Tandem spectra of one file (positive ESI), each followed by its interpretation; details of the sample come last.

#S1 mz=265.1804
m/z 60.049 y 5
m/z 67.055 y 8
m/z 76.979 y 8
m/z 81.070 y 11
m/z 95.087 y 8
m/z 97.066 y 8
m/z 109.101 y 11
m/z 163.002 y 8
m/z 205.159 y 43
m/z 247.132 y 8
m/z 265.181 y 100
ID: The ion is C16H25O3+. (p = 0.91). Retention time: 1143 s.
Peak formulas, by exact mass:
67.055 = C5H7+ loss of C11H18O3
81.070 = C6H9+ loss of C10H16O3
95.087 = C7H11+ loss of C9H14O3
97.066 = C6H9O+ loss of C10H16O2
109.101 = C8H13+ loss of C8H12O3
205.159 = C14H21O+ loss of C2H4O2
265.181 = C16H25O3+ precursor
Structure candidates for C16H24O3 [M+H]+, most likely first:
CC(=O)OCCC(C)=CC=C1C(=O)CCCC1(C)C 0.20
C=C1CCC(OC(C)=O)C(C)(C)C12CCC(=O)CC2 0.06
none of these 0.74

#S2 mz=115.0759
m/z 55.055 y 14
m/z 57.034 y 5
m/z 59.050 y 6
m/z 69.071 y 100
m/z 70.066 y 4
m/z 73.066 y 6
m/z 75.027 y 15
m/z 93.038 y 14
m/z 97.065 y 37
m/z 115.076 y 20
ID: Ion C6H11O2+, likely [M+H]+ of C6H10O2; structure open. (p = 0.98). Retention time: 1153 s.
Peak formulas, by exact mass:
55.055 = C4H7+ loss of C2H4O2
57.034 = C3H5O+ loss of C3H6O
59.050 = C3H7O+ loss of C3H4O
69.071 = C5H9+ loss of CH2O2
73.066 = C4H9O+ loss of C2H2O
97.065 = C6H9O+ loss of H2O
115.076 = C6H11O2+ precursor
Structure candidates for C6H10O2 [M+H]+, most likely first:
hex-4-enoic acid, CC=CCCC(=O)O 0.07
4-methyl-4-pentenoic acid, C=C(C)CCC(=O)O 0.05
Hexane-2,5-dione, CC(=O)CCC(C)=O 0.05
none of these 0.83

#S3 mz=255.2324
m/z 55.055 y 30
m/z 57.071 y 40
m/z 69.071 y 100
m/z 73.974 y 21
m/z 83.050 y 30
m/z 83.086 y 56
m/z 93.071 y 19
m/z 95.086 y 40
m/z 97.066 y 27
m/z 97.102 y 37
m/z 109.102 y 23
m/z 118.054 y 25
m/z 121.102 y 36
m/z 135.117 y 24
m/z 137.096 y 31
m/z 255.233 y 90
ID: The ion is C16H31O2+. (p = 1.00). Retention time: 1174 s.
Peak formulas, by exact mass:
55.055 = C4H7+
57.071 = C4H9+ loss of C12H22O2
69.071 = C5H9+ loss of C11H22O2
83.050 = C5H7O+ loss of C11H24O
83.086 = C6H11+ loss of C10H20O2
93.071 = C7H9+ loss of C9H22O2
95.086 = C7H11+ loss of C9H20O2
97.066 = C6H9O+ loss of C10H22O
97.102 = C7H13+ loss of C9H18O2
109.102 = C8H13+ loss of C8H18O2
121.102 = C9H13+ loss of C7H18O2
135.117 = C10H15+ loss of C6H16O2
137.096 = C9H13O+ loss of C7H18O
255.233 = C16H31O2+ precursor

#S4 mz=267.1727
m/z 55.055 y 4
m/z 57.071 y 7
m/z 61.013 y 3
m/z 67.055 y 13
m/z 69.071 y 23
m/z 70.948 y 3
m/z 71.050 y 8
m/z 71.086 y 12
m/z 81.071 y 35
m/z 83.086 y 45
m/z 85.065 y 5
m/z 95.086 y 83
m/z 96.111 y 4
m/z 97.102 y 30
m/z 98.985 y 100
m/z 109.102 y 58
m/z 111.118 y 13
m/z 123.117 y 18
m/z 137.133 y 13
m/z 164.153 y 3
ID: Ion C12H28O4P+, likely [M+H]+ of C12H27O4P; structure open. Likely class: Organic phosphoric acids and derivatives. (p = 0.96). Retention time: 1168 s.
Peak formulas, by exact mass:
57.071 = C4H9+
67.055 = C5H7+
69.071 = C5H9+ loss of C7H19O4P
71.050 = C4H7O+ loss of C8H21O3P
71.086 = C5H11+ loss of C7H17O4P
81.071 = C6H9+ loss of C6H19O4P
83.086 = C6H11+ loss of C6H17O4P
85.065 = C5H9O+ loss of C7H19O3P
95.086 = C7H11+ loss of C5H17O4P
97.102 = C7H13+ loss of C5H15O4P
98.985 = H4O4P+ loss of C12H24
109.102 = C8H13+ loss of C4H15O4P
111.118 = C8H15+ loss of C4H13O4P
123.117 = C9H15+ loss of C3H13O4P
137.133 = C10H17+ loss of C2H11O4P
Structure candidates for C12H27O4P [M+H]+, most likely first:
Dodecyl dihydrogen phosphate, CCCCCCCCCCCCOP(=O)(O)O 0.20
none of these 0.80

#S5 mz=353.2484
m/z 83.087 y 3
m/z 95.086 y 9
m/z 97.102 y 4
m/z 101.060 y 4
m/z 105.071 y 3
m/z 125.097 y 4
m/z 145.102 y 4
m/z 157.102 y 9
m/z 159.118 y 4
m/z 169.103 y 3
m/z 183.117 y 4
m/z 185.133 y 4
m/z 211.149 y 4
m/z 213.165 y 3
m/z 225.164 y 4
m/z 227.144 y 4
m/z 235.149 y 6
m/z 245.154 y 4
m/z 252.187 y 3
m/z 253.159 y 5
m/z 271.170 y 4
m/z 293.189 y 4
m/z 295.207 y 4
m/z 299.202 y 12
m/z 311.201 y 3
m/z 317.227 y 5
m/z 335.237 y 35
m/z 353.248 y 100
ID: The ion is C24H33O2+. Possibly formed in the source. (p = 0.99). Retention time: 1145 s.
Peak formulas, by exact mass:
83.087 = C6H11+
95.086 = C7H11+
97.102 = C7H13+
101.060 = C5H9O2+
105.071 = C8H9+
125.097 = C8H13O+
145.102 = C11H13+
157.102 = C12H13+ loss of C12H20O2
159.118 = C12H15+ loss of C12H18O2
169.103 = C13H13+ loss of C11H20O2
183.117 = C14H15+ loss of C10H18O2
185.133 = C14H17+ loss of C10H16O2
211.149 = C16H19+ loss of C8H14O2
213.165 = C16H21+ loss of C8H12O2
225.164 = C17H21+ loss of C7H12O2
227.144 = C16H19O+ loss of C8H14O
235.149 = C18H19+ loss of C6H14O2
245.154 = C16H21O2+ loss of C8H12
253.159 = C18H21O+ loss of C6H12O
271.170 = C18H23O2+ loss of C6H10
295.207 = C21H27O+ loss of C3H6O
299.202 = C20H27O2+ loss of C4H6
311.201 = C21H27O2+ loss of C3H6
317.227 = C24H29+ loss of 2 H2O
335.237 = C24H31O+ loss of H2O
353.248 = C24H33O2+ precursor

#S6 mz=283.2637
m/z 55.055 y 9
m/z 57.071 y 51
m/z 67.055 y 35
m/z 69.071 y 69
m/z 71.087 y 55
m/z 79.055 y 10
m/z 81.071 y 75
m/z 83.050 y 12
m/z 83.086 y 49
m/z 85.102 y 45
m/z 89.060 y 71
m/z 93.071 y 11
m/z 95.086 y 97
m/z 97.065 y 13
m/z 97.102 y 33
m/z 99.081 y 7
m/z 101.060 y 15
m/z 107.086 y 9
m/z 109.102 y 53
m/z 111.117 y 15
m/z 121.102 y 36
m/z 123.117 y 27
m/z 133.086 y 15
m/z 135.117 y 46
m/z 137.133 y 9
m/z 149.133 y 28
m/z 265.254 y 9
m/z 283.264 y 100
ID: Ion C18H35O2+, likely [M+H]+ of C18H34O2; structure open. (p = 0.82). Retention time: 1164 s.
Peak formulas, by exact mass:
55.055 = C4H7+
57.071 = C4H9+
67.055 = C5H7+
69.071 = C5H9+
71.087 = C5H11+
79.055 = C6H7+
81.071 = C6H9+
83.050 = C5H7O+
83.086 = C6H11+
85.102 = C6H13+ loss of C12H22O2
93.071 = C7H9+ loss of C11H26O2
95.086 = C7H11+ loss of C11H24O2
97.065 = C6H9O+ loss of C12H26O
97.102 = C7H13+ loss of C11H22O2
99.081 = C6H11O+ loss of C12H24O
101.060 = C5H9O2+ loss of C13H26
107.086 = C8H11+ loss of C10H24O2
109.102 = C8H13+ loss of C10H22O2
111.117 = C8H15+ loss of C10H20O2
121.102 = C9H13+ loss of C9H22O2
123.117 = C9H15+ loss of C9H20O2
135.117 = C10H15+ loss of C8H20O2
137.133 = C10H17+ loss of C8H18O2
149.133 = C11H17+ loss of C7H18O2
265.254 = C18H33O+ loss of H2O
283.264 = C18H35O2+ precursor

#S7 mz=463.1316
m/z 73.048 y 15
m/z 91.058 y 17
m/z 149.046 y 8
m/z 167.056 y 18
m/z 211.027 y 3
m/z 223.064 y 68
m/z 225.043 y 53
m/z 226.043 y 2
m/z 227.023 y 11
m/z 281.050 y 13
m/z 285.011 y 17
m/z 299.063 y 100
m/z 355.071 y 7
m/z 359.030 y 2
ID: [M+H-2H2O]+ of C23H25F3N2O5S; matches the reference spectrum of O=C(O)C1Cc2cccc(S(=O)(=O)N3C(C)CN(c4ccc(OC(F)(F)F)cc4)CC3C)c2C1. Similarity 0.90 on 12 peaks. Retention time: 1173 s.
Peak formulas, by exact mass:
91.058 = C4H11S+
359.030 = C17H9F2N2O3S+ loss of C6H13F

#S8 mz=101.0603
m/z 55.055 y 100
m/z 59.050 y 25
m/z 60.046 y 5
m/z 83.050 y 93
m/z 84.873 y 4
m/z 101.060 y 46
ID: Ion C5H9O2+, likely [M+H]+ of C5H8O2; structure open. Likely class: Lactones. (p = 1.00). Retention time: 1169 s.
Peak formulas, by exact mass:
55.055 = C4H7+ loss of CH2O2
59.050 = C3H7O+ loss of C2H2O
83.050 = C5H7O+ loss of H2O
101.060 = C5H9O2+ precursor
Structure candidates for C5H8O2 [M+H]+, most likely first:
Gamma-Valerolactone, CC1CCC(=O)O1 0.27
4-ethyloxetan-2-one, CCC1CC(=O)O1 0.04
5-valerolactone, O=C1CCCCO1 0.04
pent-2-enoic acid, CCC=CC(=O)O 0.04
none of these 0.61

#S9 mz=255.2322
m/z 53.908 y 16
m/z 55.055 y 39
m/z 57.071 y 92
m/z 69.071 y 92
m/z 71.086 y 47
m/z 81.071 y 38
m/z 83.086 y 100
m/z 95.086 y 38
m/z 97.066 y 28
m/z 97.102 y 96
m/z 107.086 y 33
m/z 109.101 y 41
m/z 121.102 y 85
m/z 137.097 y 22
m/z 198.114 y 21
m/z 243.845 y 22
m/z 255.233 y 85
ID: The ion is C16H31O2+. (p = 1.00). Retention time: 1158 s.
Peak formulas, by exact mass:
55.055 = C4H7+
57.071 = C4H9+ loss of C12H22O2
69.071 = C5H9+ loss of C11H22O2
71.086 = C5H11+ loss of C11H20O2
81.071 = C6H9+ loss of C10H22O2
83.086 = C6H11+ loss of C10H20O2
95.086 = C7H11+ loss of C9H20O2
97.066 = C6H9O+ loss of C10H22O
97.102 = C7H13+ loss of C9H18O2
107.086 = C8H11+ loss of C8H20O2
109.101 = C8H13+ loss of C8H18O2
121.102 = C9H13+ loss of C7H18O2
137.097 = C9H13O+ loss of C7H18O
255.233 = C16H31O2+ precursor

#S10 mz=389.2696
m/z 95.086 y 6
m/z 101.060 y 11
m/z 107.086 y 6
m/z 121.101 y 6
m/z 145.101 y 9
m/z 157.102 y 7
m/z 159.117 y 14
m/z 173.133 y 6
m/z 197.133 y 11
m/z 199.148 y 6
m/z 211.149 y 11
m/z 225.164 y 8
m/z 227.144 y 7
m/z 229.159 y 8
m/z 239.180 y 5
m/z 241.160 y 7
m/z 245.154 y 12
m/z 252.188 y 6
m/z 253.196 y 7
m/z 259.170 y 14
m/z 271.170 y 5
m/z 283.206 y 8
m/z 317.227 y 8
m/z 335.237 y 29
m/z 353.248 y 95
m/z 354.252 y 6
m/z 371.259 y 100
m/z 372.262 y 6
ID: The ion is C24H37O4+. (p = 1.00). Retention time: 1153 s.
Peak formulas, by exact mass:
95.086 = C7H11+
101.060 = C5H9O2+
107.086 = C8H11+
121.101 = C9H13+
145.101 = C11H13+
157.102 = C12H13+
159.117 = C12H15+
173.133 = C13H17+
197.133 = C15H17+ loss of C9H20O4
199.148 = C15H19+ loss of C9H18O4
211.149 = C16H19+ loss of C8H18O4
225.164 = C17H21+ loss of C7H16O4
227.144 = C16H19O+ loss of C8H18O3
229.159 = C16H21O+ loss of C8H16O3
239.180 = C18H23+ loss of C6H14O4
241.160 = C17H21O+ loss of C7H16O3
245.154 = C16H21O2+ loss of C8H16O2
253.196 = C19H25+ loss of C5H12O4
259.170 = C17H23O2+ loss of C7H14O2
271.170 = C18H23O2+ loss of C6H14O2
283.206 = C20H27O+ loss of C4H10O3
317.227 = C24H29+ loss of H8O4
335.237 = C24H31O+ loss of 3 H2O
353.248 = C24H33O2+ loss of 2 H2O
371.259 = C24H35O3+ loss of H2O

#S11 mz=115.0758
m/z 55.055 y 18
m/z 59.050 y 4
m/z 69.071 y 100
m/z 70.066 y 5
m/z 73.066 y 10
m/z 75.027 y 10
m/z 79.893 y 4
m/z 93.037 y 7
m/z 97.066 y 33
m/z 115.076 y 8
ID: Ion C6H11O2+, likely [M+H]+ of C6H10O2; structure open. (p = 0.98). Retention time: 1169 s.
Peak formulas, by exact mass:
55.055 = C4H7+ loss of C2H4O2
69.071 = C5H9+ loss of CH2O2
73.066 = C4H9O+ loss of C2H2O
97.066 = C6H9O+ loss of H2O
115.076 = C6H11O2+ precursor
Structure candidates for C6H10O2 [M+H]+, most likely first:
hex-4-enoic acid, CC=CCCC(=O)O 0.07
4-methyl-4-pentenoic acid, C=C(C)CCC(=O)O 0.05
Hexane-2,5-dione, CC(=O)CCC(C)=O 0.05
none of these 0.83

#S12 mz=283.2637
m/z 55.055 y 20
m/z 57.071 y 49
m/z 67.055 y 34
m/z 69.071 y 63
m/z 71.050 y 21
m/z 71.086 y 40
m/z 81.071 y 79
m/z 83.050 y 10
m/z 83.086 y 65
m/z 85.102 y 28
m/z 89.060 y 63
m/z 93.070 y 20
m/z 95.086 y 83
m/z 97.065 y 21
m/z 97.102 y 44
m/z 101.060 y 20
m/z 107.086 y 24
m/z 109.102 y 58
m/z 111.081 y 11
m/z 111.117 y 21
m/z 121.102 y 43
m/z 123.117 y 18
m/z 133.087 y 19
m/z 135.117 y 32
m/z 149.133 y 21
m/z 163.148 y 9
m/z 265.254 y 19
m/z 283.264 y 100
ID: Ion C18H35O2+, likely [M+H]+ of C18H34O2; structure open. (p = 0.82). Retention time: 1148 s.
Peak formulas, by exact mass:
55.055 = C4H7+
57.071 = C4H9+
67.055 = C5H7+
69.071 = C5H9+
71.050 = C4H7O+
71.086 = C5H11+
81.071 = C6H9+
83.050 = C5H7O+
83.086 = C6H11+
85.102 = C6H13+ loss of C12H22O2
93.070 = C7H9+ loss of C11H26O2
95.086 = C7H11+ loss of C11H24O2
97.065 = C6H9O+ loss of C12H26O
97.102 = C7H13+ loss of C11H22O2
101.060 = C5H9O2+ loss of C13H26
107.086 = C8H11+ loss of C10H24O2
109.102 = C8H13+ loss of C10H22O2
111.081 = C7H11O+ loss of C11H24O
111.117 = C8H15+ loss of C10H20O2
121.102 = C9H13+ loss of C9H22O2
123.117 = C9H15+ loss of C9H20O2
135.117 = C10H15+ loss of C8H20O2
149.133 = C11H17+ loss of C7H18O2
265.254 = C18H33O+ loss of H2O
283.264 = C18H35O2+ precursor

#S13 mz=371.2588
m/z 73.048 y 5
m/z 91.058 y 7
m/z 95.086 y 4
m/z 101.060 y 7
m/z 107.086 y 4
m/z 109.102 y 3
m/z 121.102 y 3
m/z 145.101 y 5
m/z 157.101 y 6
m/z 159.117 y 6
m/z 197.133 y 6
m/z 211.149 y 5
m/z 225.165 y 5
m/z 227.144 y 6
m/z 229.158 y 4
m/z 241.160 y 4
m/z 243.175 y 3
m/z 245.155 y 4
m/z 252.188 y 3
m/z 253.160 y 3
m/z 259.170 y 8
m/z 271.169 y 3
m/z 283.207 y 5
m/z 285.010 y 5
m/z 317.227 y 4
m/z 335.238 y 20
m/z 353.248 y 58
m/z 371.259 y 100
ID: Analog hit: cholic acid | CC(CCC(=O)O)C1CCC2C3C(O)CC4CC(O)CCC4(C)C3CC(O)C12C | [M+H-2H2O]+ | delta -2.0157 | -H2. That gives C24H35O3+. The link is tentative. Retention time: 1144 s.
Peak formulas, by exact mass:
95.086 = C7H11+
101.060 = C5H9O2+
107.086 = C8H11+
109.102 = C8H13+
121.102 = C9H13+
145.101 = C11H13+
157.101 = C12H13+
159.117 = C12H15+
197.133 = C15H17+ loss of C9H18O3
211.149 = C16H19+ loss of C8H16O3
225.165 = C17H21+ loss of C7H14O3
227.144 = C16H19O+ loss of C8H16O2
245.155 = C16H21O2+ loss of C8H14O
259.170 = C17H23O2+ loss of C7H12O
317.227 = C24H29+ loss of 3 H2O
335.238 = C24H31O+ loss of 2 H2O
353.248 = C24H33O2+ loss of H2O
371.259 = C24H35O3+ precursor

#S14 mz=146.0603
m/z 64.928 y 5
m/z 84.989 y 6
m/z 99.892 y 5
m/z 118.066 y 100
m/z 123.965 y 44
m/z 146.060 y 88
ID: The ion is C9H8NO+. (p = 1.00). Retention time: 1173 s.
Peak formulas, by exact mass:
118.066 = C8H8N+ loss of CO
146.060 = C9H8NO+ precursor

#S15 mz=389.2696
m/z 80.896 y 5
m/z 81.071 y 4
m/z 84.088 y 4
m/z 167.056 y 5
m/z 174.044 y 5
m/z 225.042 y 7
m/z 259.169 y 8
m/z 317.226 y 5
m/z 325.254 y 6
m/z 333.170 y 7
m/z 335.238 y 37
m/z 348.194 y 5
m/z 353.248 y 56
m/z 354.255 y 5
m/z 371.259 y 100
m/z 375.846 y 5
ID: The ion is C24H37O4+. (p = 1.00). Retention time: 1169 s.
Peak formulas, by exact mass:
81.071 = C6H9+
259.169 = C17H23O2+ loss of C7H14O2
325.254 = C23H33O+ loss of CH2O2 + H2O
335.238 = C24H31O+ loss of 3 H2O
353.248 = C24H33O2+ loss of 2 H2O
371.259 = C24H35O3+ loss of H2O

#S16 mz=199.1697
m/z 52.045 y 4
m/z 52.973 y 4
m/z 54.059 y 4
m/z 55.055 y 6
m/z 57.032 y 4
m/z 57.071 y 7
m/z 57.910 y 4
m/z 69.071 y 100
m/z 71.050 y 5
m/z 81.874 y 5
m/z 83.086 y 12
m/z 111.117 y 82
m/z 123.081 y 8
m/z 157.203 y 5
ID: The ion is C12H23O2+. (p = 1.00). Retention time: 1155 s.
Peak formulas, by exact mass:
55.055 = C4H7+ loss of C8H16O2
57.071 = C4H9+ loss of C8H14O2
69.071 = C5H9+ loss of C7H14O2
71.050 = C4H7O+ loss of C8H16O
83.086 = C6H11+ loss of C6H12O2
111.117 = C8H15+ loss of C4H8O2
Structure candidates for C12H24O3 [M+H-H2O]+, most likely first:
CC(C)C(=O)OCC(C)(C)C(O)C(C)C 0.16
none of these 0.84

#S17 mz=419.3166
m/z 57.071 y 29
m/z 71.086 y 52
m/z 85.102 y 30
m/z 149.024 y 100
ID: Best formula C26H42O4 as [M+H]+; not identified further. Retention time: 1170 s.
Peak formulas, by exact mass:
57.071 = C4H9+
71.086 = C5H11+
85.102 = C6H13+
149.024 = C8H5O3+

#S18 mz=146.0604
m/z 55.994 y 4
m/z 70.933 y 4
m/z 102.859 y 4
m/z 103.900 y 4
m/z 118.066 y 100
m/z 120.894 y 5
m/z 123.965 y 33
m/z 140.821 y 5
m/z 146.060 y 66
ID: The ion is C9H8NO+. (p = 1.00). Retention time: 1157 s.
Peak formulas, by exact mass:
118.066 = C8H8N+ loss of CO
146.060 = C9H8NO+ precursor

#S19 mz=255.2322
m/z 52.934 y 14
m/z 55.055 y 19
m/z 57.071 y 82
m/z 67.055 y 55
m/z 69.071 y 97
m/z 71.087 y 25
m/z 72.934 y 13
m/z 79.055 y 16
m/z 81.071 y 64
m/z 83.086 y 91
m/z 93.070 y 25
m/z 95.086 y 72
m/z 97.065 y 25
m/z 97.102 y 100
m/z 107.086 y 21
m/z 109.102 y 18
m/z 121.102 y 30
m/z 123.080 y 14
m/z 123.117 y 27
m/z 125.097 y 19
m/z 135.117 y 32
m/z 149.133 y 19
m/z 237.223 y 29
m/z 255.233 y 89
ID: The ion is C16H31O2+. Likely class: Fatty Acyls. (p = 1.00). Retention time: 1141 s.
Peak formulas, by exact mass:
55.055 = C4H7+
57.071 = C4H9+ loss of C12H22O2
67.055 = C5H7+ loss of C11H24O2
69.071 = C5H9+ loss of C11H22O2
71.087 = C5H11+ loss of C11H20O2
79.055 = C6H7+ loss of C10H24O2
81.071 = C6H9+ loss of C10H22O2
83.086 = C6H11+ loss of C10H20O2
93.070 = C7H9+ loss of C9H22O2
95.086 = C7H11+ loss of C9H20O2
97.065 = C6H9O+ loss of C10H22O
97.102 = C7H13+ loss of C9H18O2
107.086 = C8H11+ loss of C8H20O2
109.102 = C8H13+ loss of C8H18O2
121.102 = C9H13+ loss of C7H18O2
123.080 = C8H11O+ loss of C8H20O
123.117 = C9H15+ loss of C7H16O2
125.097 = C8H13O+ loss of C8H18O
135.117 = C10H15+ loss of C6H16O2
237.223 = C16H29O+ loss of H2O
255.233 = C16H31O2+ precursor

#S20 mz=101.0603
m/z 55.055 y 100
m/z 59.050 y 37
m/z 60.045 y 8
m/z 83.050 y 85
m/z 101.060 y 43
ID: Ion C5H9O2+, likely [M+H]+ of C5H8O2; structure open. Likely class: Lactones. (p = 1.00). Retention time: 1153 s.
Peak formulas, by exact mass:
55.055 = C4H7+ loss of CH2O2
59.050 = C3H7O+ loss of C2H2O
83.050 = C5H7O+ loss of H2O
101.060 = C5H9O2+ precursor
Structure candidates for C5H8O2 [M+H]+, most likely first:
Gamma-Valerolactone, CC1CCC(=O)O1 0.27
4-ethyloxetan-2-one, CCC1CC(=O)O1 0.04
5-valerolactone, O=C1CCCCO1 0.04
pent-2-enoic acid, CCC=CC(=O)O 0.04
none of these 0.61

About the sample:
Species: Mus musculus
Instrument: Q-Exactive
Study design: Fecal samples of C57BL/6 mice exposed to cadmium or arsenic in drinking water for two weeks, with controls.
This injection: time: 2 weeks exposure; medium: drinking water; strain: C57BL/6; material: feces; method: nanoLC Q-Exactive positive DDA
Title: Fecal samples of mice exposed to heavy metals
